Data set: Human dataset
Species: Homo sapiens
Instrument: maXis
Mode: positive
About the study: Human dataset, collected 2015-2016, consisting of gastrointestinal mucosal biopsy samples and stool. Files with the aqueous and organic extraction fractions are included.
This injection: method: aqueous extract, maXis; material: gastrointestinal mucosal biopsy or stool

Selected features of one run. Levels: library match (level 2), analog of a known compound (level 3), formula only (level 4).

{"spectrum_id": "F1", "precursor_mz": 326.0839, "charge_state": "1+", "rt_s": 301, "peaks": [[189.019,4],[205.053,8,"C11H10ClN2+"],[208.052,4],[209.062,10],[222.069,4],[223.076,7],[226.072,4],[231.048,4],[244.032,22,"C14H8ClFN+ (loss of C4H6N2)"],[245.033,4],[246.029,3],[249.079,19],[250.085,9],[257.042,5],[258.047,10,"C15H10ClFN+ (loss of C3H4N2)"],[259.024,3],[260.040,3,"C13H8ClFN3+ (loss of C5H6)"],[264.101,3],[276.090,3],[285.058,17,"C16H11ClFN2+ (loss of C2H3N)"],[287.052,5],[289.048,5],[290.109,13,"C18H13FN3+ (loss of HCl)"],[291.115,100,"C18H14FN3+•"],[292.118,16],[293.134,3],[309.056,7],[326.083,100,"C18H14ClFN3+ precursor"]]}
Result: Neutral formula C18H13ClFN3 ([M+H]+); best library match Midazolam, SMILES n12c(cnc1C)CN=C(c1ccccc1F)c1cc(Cl)ccc1-2.

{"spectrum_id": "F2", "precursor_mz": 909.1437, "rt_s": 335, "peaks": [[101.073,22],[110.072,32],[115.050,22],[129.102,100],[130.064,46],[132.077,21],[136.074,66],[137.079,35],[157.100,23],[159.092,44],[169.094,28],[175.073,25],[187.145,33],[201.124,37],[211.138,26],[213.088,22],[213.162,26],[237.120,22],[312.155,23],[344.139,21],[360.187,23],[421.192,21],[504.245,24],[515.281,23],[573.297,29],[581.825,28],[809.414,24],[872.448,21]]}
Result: Not annotated.

{"spectrum_id": "F3", "precursor_mz": 452.2745, "charge_state": "1+", "rt_s": 489, "peaks": [[95.087,7],[97.065,6,"C6H9O+"],[107.084,7],[109.099,10],[124.020,7],[130.949,6],[135.116,12,"C10H15+"],[142.025,6,"C2H9NO4P+"],[155.011,8],[173.019,20],[177.071,7],[188.910,6],[217.061,8,"C9H14O4P+"],[219.200,7],[237.222,7,"C16H29O+"],[238.218,6],[248.036,8],[264.865,7],[277.983,7],[280.263,33,"C18H34NO+"],[281.269,8],[284.105,6],[298.981,6],[311.256,100,"C19H35O3+"],[312.260,27],[320.979,7],[391.222,7,"C19H36O6P+ (loss of C2H7NO)"],[422.188,7]]}
Result: lysophosphatidylethanolamine; LPE 16:1; C21H42NO7P; [M+H]+.

{"spectrum_id": "F4", "precursor_mz": 520.3372, "charge_state": "1+", "rt_s": 512, "peaks": [[104.108,11,"C5H14NO+"],[123.117,2],[124.999,6,"C2H6O4P+"],[146.981,31],[147.986,2],[149.130,2],[163.014,2],[166.059,4],[181.028,3],[184.072,100,"C5H15NO4P+"],[185.076,6],[257.247,2],[258.112,3],[313.272,33,"C19H37O3+"],[314.275,7],[315.276,2],[337.269,5],[459.246,23],[460.252,8],[461.249,2],[473.192,2],[502.324,8],[503.324,2],[518.320,7],[520.334,20,"C26H51NO7P+ precursor"]]}
Result: Ion C26H51NO7P+, likely [M+H]+ of C26H50NO7P; structure open.

{"spectrum_id": "F5", "precursor_mz": 454.2921, "charge_state": "1+", "rt_s": 517, "peaks": [[98.985,2],[155.010,6,"C3H8O5P+"],[173.021,4],[239.235,4,"C16H31O+"],[257.244,2],[282.277,16,"C18H36NO+"],[283.282,4],[313.272,100,"C19H37O3+"],[314.275,23],[315.280,3]]}
Result: lysophosphatidylethanolamine; LPE 16:0; C21H44NO7P; [M+H]+.
